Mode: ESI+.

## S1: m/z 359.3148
mz:83.0865, intensity:8.1
mz:85.1026, intensity:13.6
mz:95.0843, intensity:18.9, assignment:C7H11+
mz:97.1016, intensity:10.7
mz:109.0993, intensity:9.8
mz:111.1161, intensity:14.5, assignment:C8H15+
mz:123.1158, intensity:7.8, assignment:C9H15+
mz:163.0739, intensity:8.0
mz:249.2597, intensity:11.2
mz:267.2671, intensity:65.7, assignment:C18H35O+
mz:268.2735, intensity:7.8
mz:285.2764, intensity:13.8, assignment:C18H37O2+
mz:341.3028, intensity:100.0, assignment:C21H41O3+
mz:342.3072, intensity:16.6
Assignment: C21H42O4, [M+H]+: MG 18:0 or an isomer (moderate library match). The spectrum gives chain length, not branching or attachment site. Retention 734 s.

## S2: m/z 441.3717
mz:107.0849, intensity:7.6, assignment:C8H11+
mz:135.1160, intensity:9.4, assignment:C10H15+
mz:149.1320, intensity:10.8, assignment:C11H17+
mz:161.1315, intensity:9.7
mz:189.1631, intensity:7.4, assignment:C14H21+
mz:191.1781, intensity:29.9, assignment:C14H23+
mz:203.1773, intensity:14.9, assignment:C15H23+
mz:215.1779, intensity:20.0, assignment:C16H23+
mz:217.1950, intensity:7.3
mz:233.1873, intensity:8.4
mz:383.3293, intensity:12.3, assignment:C27H43O+
mz:405.3511, intensity:11.3
mz:423.3581, intensity:47.9, assignment:C30H47O+
mz:441.3693, intensity:100.0, assignment:precursor
Assignment: The ion is C30H49O2+. Retention 738 s.

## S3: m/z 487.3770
mz:123.1180, intensity:8.5
mz:133.0995, intensity:24.5, assignment:C10H13+
mz:135.1180, intensity:34.1
mz:137.1292, intensity:8.7
mz:149.1319, intensity:10.7, assignment:C11H17+
mz:187.1476, intensity:9.0, assignment:C14H19+
mz:229.1404, intensity:10.7
mz:329.2415, intensity:19.7
mz:409.3461, intensity:34.8
mz:451.3542, intensity:25.9, assignment:C31H47O2+
mz:452.3423, intensity:11.2
mz:469.3632, intensity:100.0, assignment:C31H49O3+
mz:470.3718, intensity:15.1, assignment:C31H50O3+•
mz:487.3748, intensity:94.0, assignment:precursor
Assignment: The ion is C31H51O4+. Retention 739 s.

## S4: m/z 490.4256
mz:121.1003, intensity:3.5
mz:161.1311, intensity:3.8
mz:217.1918, intensity:3.7
mz:233.2256, intensity:3.1
mz:247.2414, intensity:4.5, assignment:C18H31+
mz:301.2506, intensity:5.2, assignment:C21H33O+
mz:313.2524, intensity:4.1
mz:331.2606, intensity:3.2
mz:371.2904, intensity:5.8
mz:419.3631, intensity:3.8
mz:437.3739, intensity:31.5, assignment:C31H49O+
mz:438.3825, intensity:6.5
mz:455.3858, intensity:100.0, assignment:C31H51O2+
mz:456.3882, intensity:22.8
Assignment: C31H56NO3+; most likely C31H52O3 as [M+NH4]+. No structure assigned. Retention 744 s.

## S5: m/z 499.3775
mz:121.1064, intensity:8.2
mz:191.1780, intensity:100.0, assignment:C14H23+
mz:192.1850, intensity:6.9
mz:203.1794, intensity:18.2
mz:205.1917, intensity:13.4
mz:231.1723, intensity:7.3, assignment:C16H23O+
mz:249.1815, intensity:21.0
mz:250.1860, intensity:7.5
mz:421.3435, intensity:74.1, assignment:C30H45O+
mz:422.3497, intensity:9.1
mz:439.3541, intensity:58.5, assignment:C30H47O2+
mz:440.3589, intensity:13.1
mz:481.3663, intensity:7.9, assignment:C32H49O3+
mz:499.3747, intensity:84.1, assignment:precursor
Assignment: The ion is C32H51O4+. Retention 752 s.

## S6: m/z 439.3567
mz:81.0699, intensity:6.3, assignment:C6H9+
mz:95.0844, intensity:12.6, assignment:C7H11+
mz:109.1009, intensity:10.9, assignment:C8H13+
mz:123.1159, intensity:20.7, assignment:C9H15+
mz:137.1311, intensity:44.4, assignment:C10H17+
mz:179.1791, intensity:18.3, assignment:C13H23+
mz:191.1777, intensity:15.7, assignment:C14H23+
mz:203.1776, intensity:8.7, assignment:C15H23+
mz:213.1613, intensity:7.6
mz:215.1790, intensity:6.5, assignment:C16H23+
mz:243.2092, intensity:6.0, assignment:C18H27+
mz:259.1667, intensity:16.5, assignment:C17H23O2+
mz:393.3495, intensity:23.1, assignment:C29H45+
mz:439.3548, intensity:100.0, assignment:precursor
Assignment: The ion is C30H47O2+. Co-elutes with S5, which gives this ion as a fragment: possibly formed in the source. Retention 754 s.

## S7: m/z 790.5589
mz:184.0730, intensity:100.0, assignment:C5H15NO4P+
mz:185.0771, intensity:3.2
mz:790.5574, intensity:40.5, assignment:precursor
Assignment: C42H81NO10P+; most likely C42H80NO10P as [M+H]+. No structure assigned. Likely class: Glycerophospholipids. Retention 758 s.

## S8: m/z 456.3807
mz:109.1008, intensity:10.1, assignment:C8H13+
mz:187.1459, intensity:8.7
mz:189.1625, intensity:10.5, assignment:C14H21+
mz:191.1770, intensity:9.0
mz:201.1613, intensity:11.8
mz:203.1809, intensity:15.0
mz:217.1570, intensity:13.5, assignment:C15H21O+
mz:221.1888, intensity:10.3, assignment:C15H25O+
mz:231.1729, intensity:11.4, assignment:C16H23O+
mz:393.3531, intensity:10.1
mz:421.3449, intensity:60.4, assignment:C30H45O+
mz:422.3462, intensity:12.7
mz:439.3551, intensity:100.0, assignment:C30H47O2+
mz:440.3591, intensity:19.3
Assignment: C30H50NO2+; most likely C30H46O2 as [M+NH4]+. No structure assigned. Retention 762 s.

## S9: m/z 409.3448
mz:107.0851, intensity:13.8, assignment:C8H11+
mz:109.1014, intensity:17.4, assignment:C8H13+
mz:135.1169, intensity:13.7, assignment:C10H15+
mz:161.1318, intensity:16.1
mz:175.1494, intensity:35.3
mz:177.1620, intensity:83.0, assignment:C13H21+
mz:187.1476, intensity:27.6, assignment:C14H19+
mz:189.1637, intensity:33.7
mz:191.1787, intensity:13.8, assignment:C14H23+
mz:203.1788, intensity:24.1, assignment:C15H23+
mz:215.1790, intensity:14.3, assignment:C16H23+
mz:391.3346, intensity:77.9, assignment:C29H43+
mz:392.3371, intensity:16.2
mz:409.3451, intensity:100.0, assignment:precursor
Assignment: The ion is C29H45O+. Retention 768 s.

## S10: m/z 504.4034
mz:177.1269, intensity:11.8, assignment:C12H17O+
mz:187.1479, intensity:7.8, assignment:C14H19+
mz:193.1219, intensity:15.1, assignment:C12H17O2+
mz:205.1553, intensity:17.4
mz:221.1549, intensity:12.1
mz:247.2409, intensity:10.2, assignment:C18H31+
mz:317.2469, intensity:18.6, assignment:C21H33O2+
mz:441.3699, intensity:28.2, assignment:C30H49O2+
mz:451.3604, intensity:9.6
mz:459.3817, intensity:7.9, assignment:C30H51O3+
mz:469.3661, intensity:21.4, assignment:C31H49O3+
mz:487.3750, intensity:100.0, assignment:C31H51O4+
mz:488.3780, intensity:15.6
mz:504.4041, intensity:18.6, assignment:precursor
Assignment: C31H54NO4+; most likely C31H50O4 as [M+NH4]+. No structure assigned. Retention 779 s.

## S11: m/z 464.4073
mz:109.1005, intensity:6.8, assignment:C8H13+
mz:163.1083, intensity:6.7
mz:271.2065, intensity:4.8
mz:295.2380, intensity:4.4
mz:383.3675, intensity:9.5
mz:393.3505, intensity:33.1, assignment:C29H45+
mz:394.3425, intensity:7.7, assignment:C28H44N+
mz:411.3584, intensity:83.5, assignment:C29H47O+
mz:412.3610, intensity:19.8
mz:428.3513, intensity:5.3
mz:429.3691, intensity:100.0, assignment:C29H49O2+
mz:430.3791, intensity:22.6, assignment:C29H50O2+•
mz:446.3961, intensity:6.3, assignment:C29H52NO2+
mz:447.3753, intensity:19.7
Assignment: C29H54NO3+; most likely C29H50O3 as [M+NH4]+. No structure assigned. Retention 794 s.

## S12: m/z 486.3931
mz:109.0998, intensity:6.7, assignment:C8H13+
mz:123.1165, intensity:11.0, assignment:C9H15+
mz:133.1013, intensity:7.1, assignment:C10H13+
mz:135.1166, intensity:7.0, assignment:C10H15+
mz:187.1464, intensity:4.5, assignment:C14H19+
mz:247.2029, intensity:4.8
mz:311.2342, intensity:6.3, assignment:C22H31O+
mz:329.2461, intensity:100.0, assignment:C22H33O2+
mz:330.2488, intensity:12.8
mz:347.2561, intensity:9.4, assignment:C22H35O3+
mz:451.3534, intensity:39.8, assignment:C31H47O2+
mz:452.3599, intensity:6.1
mz:469.3648, intensity:52.5, assignment:C31H49O3+
mz:470.3741, intensity:9.0
Assignment: The ion is C31H52NO3+. Retention 796 s.

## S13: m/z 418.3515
mz:99.0803, intensity:5.9, assignment:C6H11O+
mz:173.1173, intensity:27.1
mz:285.2428, intensity:18.5, assignment:C20H31N+•
mz:383.3147, intensity:100.0, assignment:C23H43O4+
mz:384.3195, intensity:18.1
Assignment: C23H48NO5+; most likely C23H44O5 as [M+NH4]+. No structure assigned. Likely class: Glycerolipids. Retention 805 s.

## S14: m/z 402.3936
mz:81.0700, intensity:15.8, assignment:C6H9+
mz:83.0848, intensity:13.6, assignment:C6H11+
mz:97.1016, intensity:14.7
mz:153.1271, intensity:14.0, assignment:C10H17O+
mz:173.1167, intensity:28.1, assignment:C9H17O3+
mz:185.1507, intensity:15.9
mz:213.1830, intensity:14.3, assignment:C13H25O2+
mz:241.2162, intensity:17.8
mz:285.2415, intensity:20.9
mz:331.3374, intensity:18.8
mz:349.3452, intensity:100.0, assignment:C24H45O+
mz:350.3479, intensity:13.2
mz:367.3555, intensity:80.0, assignment:C24H47O2+
mz:383.3108, intensity:20.6
Assignment: C24H52NO3+; most likely C24H48O3 as [M+NH4]+. No structure assigned. Retention 809 s.

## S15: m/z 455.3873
mz:109.1006, intensity:11.6, assignment:C8H13+
mz:141.1281, intensity:31.1
mz:149.1325, intensity:10.9, assignment:C11H17+
mz:163.1488, intensity:14.4
mz:177.1630, intensity:31.4, assignment:C13H21+
mz:189.1629, intensity:13.4, assignment:C14H21+
mz:191.1803, intensity:13.0
mz:201.1633, intensity:12.3, assignment:C15H21+
mz:203.1786, intensity:14.9, assignment:C15H23+
mz:219.1731, intensity:21.5, assignment:C15H23O+
mz:421.3460, intensity:40.9
mz:437.3768, intensity:60.8, assignment:C31H49O+
mz:439.3557, intensity:47.8, assignment:C30H47O2+
mz:455.3874, intensity:100.0, assignment:precursor
Assignment: The ion is C31H51O2+. Retention 811 s.

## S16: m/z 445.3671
mz:83.0857, intensity:14.3, assignment:C6H11+
mz:139.1470, intensity:26.0, assignment:C10H19+
mz:253.1941, intensity:29.3
mz:271.2037, intensity:55.9, assignment:C19H27O+
mz:271.2410, intensity:19.0, assignment:C20H31+
mz:272.2092, intensity:11.4
mz:289.2118, intensity:14.7
mz:391.3329, intensity:45.4, assignment:C29H43+
mz:392.3377, intensity:12.5
mz:409.3432, intensity:100.0, assignment:C29H45O+
mz:410.3460, intensity:23.1
mz:427.3556, intensity:66.7, assignment:C29H47O2+
mz:428.3556, intensity:13.0
mz:445.3638, intensity:29.1, assignment:precursor
Assignment: The ion is C29H49O3+. Retention 837 s.

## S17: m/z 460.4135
mz:109.1003, intensity:6.6, assignment:C8H13+
mz:149.1313, intensity:7.5, assignment:C11H17+
mz:191.1790, intensity:21.3, assignment:C14H23+
mz:203.1774, intensity:13.6, assignment:C15H23+
mz:217.1918, intensity:13.2
mz:235.2054, intensity:9.4
mz:247.2031, intensity:15.1, assignment:C17H27O+
mz:407.3645, intensity:16.4, assignment:C30H47+
mz:424.3586, intensity:7.6
mz:425.3743, intensity:100.0, assignment:C30H49O+
mz:426.3806, intensity:16.7
mz:442.3674, intensity:9.3
mz:443.3851, intensity:34.9, assignment:C30H51O2+
mz:444.3919, intensity:10.6, assignment:C30H52O2+•
Assignment: C30H54NO2+; most likely C30H50O2 as [M+NH4]+. No structure assigned. Retention 838 s.

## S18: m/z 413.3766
mz:145.0992, intensity:7.6
mz:147.1171, intensity:8.1
mz:149.1313, intensity:4.5, assignment:C11H17+
mz:159.1152, intensity:21.0, assignment:C12H15+
mz:161.1324, intensity:10.1
mz:173.1331, intensity:12.3
mz:177.1267, intensity:8.7, assignment:C12H17O+
mz:213.1630, intensity:7.1, assignment:C16H21+
mz:255.2099, intensity:5.8, assignment:C19H27+
mz:297.2631, intensity:3.8
mz:353.3167, intensity:7.9, assignment:C26H41+
mz:395.3658, intensity:63.9, assignment:C29H47+
mz:396.3693, intensity:16.1
mz:413.3752, intensity:100.0, assignment:precursor
Assignment: The ion is C29H49O+. Retention 846 s.

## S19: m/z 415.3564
mz:95.0836, intensity:9.2
mz:135.1140, intensity:5.9
mz:147.1160, intensity:7.9, assignment:C11H15+
mz:159.1168, intensity:9.6, assignment:C12H15+
mz:175.1117, intensity:9.2
mz:177.1263, intensity:6.7, assignment:C12H17O+
mz:199.1470, intensity:7.2, assignment:C15H19+
mz:369.3479, intensity:18.7, assignment:C27H45+
mz:379.3346, intensity:48.8, assignment:C28H43+
mz:380.3391, intensity:8.7
mz:397.3430, intensity:100.0, assignment:C28H45O+
mz:397.4070, intensity:5.9
mz:398.3464, intensity:21.0
mz:415.3526, intensity:48.9, assignment:precursor
Assignment: The ion is C28H47O2+. Retention 857 s.
Candidates for C28H46O2 [M+H]+, with the chance of each: C=C1C(=CC=C2CCCC3(C)C2CCC3C(C)CCC(C)C(C)C)CC(O)CC1O, p=0.13; C=C(CCC(C)C1CCC2C3C=CC4(O)CC(O)CCC4(C)C3CCC12C)C(C)C, p=0.08; 24-methylenecholest-4-ene-3beta,6beta-diol, C=C(CCC(C)C1CCC2C3CC(O)C4=CC(O)CCC4(C)C3CCC12C)C(C)C, p=0.08; other, p=0.71

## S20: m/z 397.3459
mz:145.0998, intensity:8.3, assignment:C11H13+
mz:147.1165, intensity:9.1, assignment:C11H15+
mz:157.1008, intensity:13.8, assignment:C12H13+
mz:159.1154, intensity:17.2, assignment:C12H15+
mz:173.1328, intensity:8.3
mz:175.1087, intensity:10.6
mz:185.1324, intensity:5.5
mz:253.1931, intensity:8.1, assignment:C19H25+
mz:285.2557, intensity:5.9, assignment:C21H33+
mz:338.3395, intensity:9.9
mz:369.3505, intensity:8.6, assignment:C27H45+
mz:379.3335, intensity:81.1, assignment:C28H43+
mz:380.3366, intensity:15.5
mz:397.3436, intensity:100.0, assignment:precursor
Assignment: The ion is C28H45O+. Retention 859 s.

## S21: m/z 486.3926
mz:123.1162, intensity:7.8, assignment:C9H15+
mz:135.1162, intensity:5.8, assignment:C10H15+
mz:149.1324, intensity:4.5, assignment:C11H17+
mz:175.1481, intensity:4.6
mz:301.2493, intensity:4.1, assignment:C21H33O+
mz:311.2353, intensity:6.2, assignment:C22H31O+
mz:329.2457, intensity:100.0, assignment:C22H33O2+
mz:330.2484, intensity:12.1
mz:347.2562, intensity:7.9, assignment:C22H35O3+
mz:451.3537, intensity:48.3, assignment:C31H47O2+
mz:452.3569, intensity:9.7
mz:469.3650, intensity:62.0, assignment:C31H49O3+
mz:470.3666, intensity:11.1
mz:486.3924, intensity:18.3, assignment:precursor
Assignment: C31H52NO3+; most likely C31H48O3 as [M+NH4]+. No structure assigned. Retention 860 s.

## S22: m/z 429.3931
mz:109.1005, intensity:100.0, assignment:C8H13+
mz:110.1050, intensity:7.1
mz:127.1106, intensity:10.6, assignment:C8H15O+
mz:267.2675, intensity:5.4, assignment:C18H35O+
mz:393.3696, intensity:14.6, assignment:C26H49O2+
mz:411.3773, intensity:7.7
Assignment: C26H53O4+; most likely C26H52O4 as [M+H]+. No structure assigned. Retention 860 s.

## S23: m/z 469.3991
mz:113.1319, intensity:6.4, assignment:C8H17+
mz:136.1102, intensity:3.8
mz:164.1050, intensity:4.9, assignment:C10H14NO+
mz:182.1162, intensity:5.7, assignment:C10H16NO2+
mz:200.1301, intensity:3.5
mz:210.1110, intensity:100.0, assignment:C11H16NO3+
mz:211.1145, intensity:9.0
mz:228.1220, intensity:93.5, assignment:C11H18NO4+
mz:229.1252, intensity:6.4
mz:322.2361, intensity:16.9
mz:340.2469, intensity:14.3, assignment:C19H34NO4+
mz:452.3707, intensity:14.1, assignment:C27H50NO4+
Assignment: C27H53N2O4+; most likely C27H49NO4 as [M+NH4]+. No structure assigned. Retention 864 s.

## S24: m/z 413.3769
mz:109.1007, intensity:4.9, assignment:C8H13+
mz:133.1004, intensity:7.2, assignment:C10H13+
mz:135.1173, intensity:4.8
mz:145.1002, intensity:7.2, assignment:C11H13+
mz:147.1148, intensity:7.6
mz:159.1166, intensity:28.1, assignment:C12H15+
mz:161.1321, intensity:10.1
mz:173.1326, intensity:10.0
mz:177.1250, intensity:8.2
mz:213.1630, intensity:7.1, assignment:C16H21+
mz:255.2111, intensity:7.1
mz:395.3654, intensity:86.1, assignment:C29H47+
mz:396.3687, intensity:18.2
mz:413.3756, intensity:100.0, assignment:precursor
Assignment: The ion is C29H49O+. Likely class: Steroids and steroid derivatives. Retention 875 s.

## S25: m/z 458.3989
mz:121.1040, intensity:7.3
mz:135.1161, intensity:7.1, assignment:C10H15+
mz:163.1504, intensity:8.1
mz:177.1621, intensity:49.8, assignment:C13H21+
mz:189.1627, intensity:12.0, assignment:C14H21+
mz:191.1762, intensity:7.9
mz:195.1749, intensity:16.4
mz:203.1789, intensity:12.6, assignment:C15H23+
mz:365.3186, intensity:8.0, assignment:C27H41+
mz:405.3423, intensity:6.6
mz:423.3605, intensity:71.3, assignment:C30H47O+
mz:424.3601, intensity:17.8
mz:441.3699, intensity:100.0, assignment:C30H49O2+
mz:442.3737, intensity:9.9
Assignment: C30H52NO2+; most likely C30H48O2 as [M+NH4]+. No structure assigned. Retention 878 s.

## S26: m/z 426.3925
mz:95.0851, intensity:3.0
mz:109.1002, intensity:3.5
mz:161.1357, intensity:4.3
mz:197.1954, intensity:3.9
mz:355.3358, intensity:4.9
mz:373.3444, intensity:5.2, assignment:C26H45O+
mz:391.3553, intensity:66.6, assignment:C26H47O2+
mz:392.3585, intensity:11.4
mz:409.3657, intensity:100.0, assignment:C26H49O3+
mz:410.3692, intensity:22.5
mz:426.3882, intensity:4.9, assignment:precursor
Assignment: The ion is C26H52NO3+. Retention 888 s.

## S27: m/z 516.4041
mz:95.0842, intensity:8.4, assignment:C7H11+
mz:137.1301, intensity:22.5
mz:165.1643, intensity:3.0
mz:179.1786, intensity:12.1, assignment:C13H23+
mz:191.1784, intensity:4.7, assignment:C14H23+
mz:262.1767, intensity:3.3
mz:421.3410, intensity:3.1
mz:439.3546, intensity:100.0, assignment:C30H47O2+
mz:439.4210, intensity:4.7
mz:440.3631, intensity:11.5, assignment:C30H48O2+•
mz:456.3777, intensity:4.3
mz:481.3795, intensity:4.0
mz:516.4069, intensity:4.0, assignment:precursor
Assignment: C32H54NO4+; most likely C32H50O4 as [M+NH4]+. No structure assigned. Retention 889 s.
Candidates for C32H50O4 [M+NH4]+, with the chance of each: CC(=O)OC1CCC2(C)C(CCC3(C)C2CC=C2C4CC(C)(C)CCC4(C)CCC23C)C1(C)C(=O)O, p=0.14; 3-Acetyl-beta-boswellic acid, CC(=O)OC1CCC2(C)C(CCC3(C)C2CC=C2C4C(C)C(C)CCC4(C)CCC23C)C1(C)C(=O)O, p=0.05; CC(=O)OC1CCC2(C)C(CCC3(C)C2CCC2C4C(C)C5(C)OCC4(CCC23C)CC5=O)C1(C)C, p=0.04; CC(=O)OC1CCC2(C)C(CCC3(C)C2CCC2C4C5OC(=O)C4(CCC5(C)C)CCC23C)C1(C)C, p=0.04; other, p=0.73

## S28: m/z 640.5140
mz:133.1012, intensity:11.0, assignment:C10H13+
mz:147.1160, intensity:14.5, assignment:C11H15+
mz:159.1141, intensity:16.7
mz:203.1416, intensity:15.1, assignment:C14H19O+
mz:219.1747, intensity:13.0
mz:227.1260, intensity:93.6, assignment:C12H19O4+
mz:257.1886, intensity:13.8, assignment:C18H25O+
mz:267.1599, intensity:31.1, assignment:C18H21NO+•
mz:275.1993, intensity:59.1, assignment:C18H27O2+
mz:313.2703, intensity:100.0, assignment:C19H37O3+
mz:349.2346, intensity:68.8, assignment:C21H33O4+
mz:369.2995, intensity:11.8
mz:587.4623, intensity:68.1, assignment:C37H63O5+
mz:605.4788, intensity:28.8
Assignment: The ion is C37H70NO7+. Retention 896 s.

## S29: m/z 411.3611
mz:95.0848, intensity:8.5, assignment:C7H11+
mz:133.1024, intensity:8.6
mz:145.0980, intensity:7.6
mz:147.1165, intensity:12.2, assignment:C11H15+
mz:157.1008, intensity:17.9, assignment:C12H13+
mz:159.1171, intensity:21.9
mz:163.1107, intensity:7.5, assignment:C11H15O+
mz:173.1355, intensity:15.2
mz:175.1107, intensity:12.8, assignment:C12H15O+
mz:253.1951, intensity:8.4
mz:295.2436, intensity:8.1
mz:393.3495, intensity:65.8, assignment:C29H45+
mz:394.3524, intensity:15.4
mz:411.3587, intensity:100.0, assignment:precursor
Assignment: The ion is C29H47O+. This ion alone may not settle the call. Retention 897 s.

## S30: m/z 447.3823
mz:147.1170, intensity:3.9
mz:157.1001, intensity:6.9, assignment:C12H13+
mz:159.1152, intensity:7.9, assignment:C12H15+
mz:173.1315, intensity:8.2, assignment:C13H17+
mz:175.1108, intensity:4.3, assignment:C12H15O+
mz:253.1946, intensity:4.0
mz:317.2818, intensity:4.0
mz:383.3659, intensity:10.0, assignment:C28H47+
mz:393.3503, intensity:64.8, assignment:C29H45+
mz:394.3528, intensity:14.1
mz:411.3609, intensity:100.0, assignment:C29H47O+
mz:412.3646, intensity:26.1
mz:429.3717, intensity:21.4, assignment:C29H49O2+
mz:430.3727, intensity:4.5
Assignment: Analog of cholestan-6-oxo-3,5-diol (LMST01010126) (CC(C)CCCC(C)C1CCC2C3CC(=O)C4(O)CC(O)CCC4(C)C3CCC12C); mass difference +28.0313, +C2H4. So [M+H]+ of C29H50O3. The link is tentative. Retention 898 s.

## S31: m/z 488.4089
mz:123.1137, intensity:3.2
mz:137.1328, intensity:6.1
mz:151.1479, intensity:4.5, assignment:C11H19+
mz:189.1579, intensity:3.5
mz:191.1796, intensity:15.9
mz:192.1770, intensity:3.0
mz:203.1779, intensity:6.2, assignment:C15H23+
mz:243.2098, intensity:5.1, assignment:C18H27+
mz:261.2213, intensity:5.8
mz:393.3494, intensity:8.7, assignment:C29H45+
mz:411.3608, intensity:100.0, assignment:C29H47O+
mz:412.3655, intensity:20.0
mz:471.3811, intensity:45.6, assignment:C31H51O3+
mz:472.3877, intensity:7.3
Assignment: C31H54NO3+; most likely C31H50O3 as [M+NH4]+. No structure assigned. Retention 899 s.

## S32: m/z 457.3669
mz:85.1005, intensity:7.2, assignment:C6H13+
mz:147.1165, intensity:5.5, assignment:C11H15+
mz:157.1015, intensity:13.1
mz:159.1158, intensity:12.6, assignment:C12H15+
mz:173.1311, intensity:16.6, assignment:C13H17+
mz:175.1126, intensity:7.0
mz:199.1470, intensity:8.5, assignment:C15H19+
mz:253.1952, intensity:5.6
mz:383.3698, intensity:7.6
mz:393.3494, intensity:100.0, assignment:C29H45+
mz:394.3558, intensity:21.1, assignment:C29H46+•
mz:411.3603, intensity:88.4, assignment:C29H47O+
mz:412.3633, intensity:24.0
mz:457.3619, intensity:6.7, assignment:precursor
Assignment: The ion is C30H49O3+. Retention 903 s.

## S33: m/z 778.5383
mz:184.0724, intensity:100.0, assignment:C5H15NO4P+
mz:185.0760, intensity:3.3
mz:778.5370, intensity:36.2, assignment:precursor
Assignment: C44H77NO8P+; most likely C44H76NO8P as [M+H]+. No structure assigned. Likely class: Glycerophospholipids. Retention 914 s.

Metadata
Sample origin: Euphorbia acanthothamnos
Instrument: maXis
Preparation in this study: Frozen whole plants ground, extracted with ethyl acetate then acetonitrile under sonication, redissolved at 10 mg/ml in methanol/acetonitrile 3:7 with ammonium formate; qTOF maXis II, ESI positive, reverse phase C18.
Material: whole plant, pooled specimens
Extract: ethyl acetate then acetonitrile
Setting: botanical garden greenhouse
Method: LC-MS/MS reverse phase C18, ESI positive, qTOF maXis II
Study: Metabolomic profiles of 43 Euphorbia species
Tags: Euphorbia, LC-MS
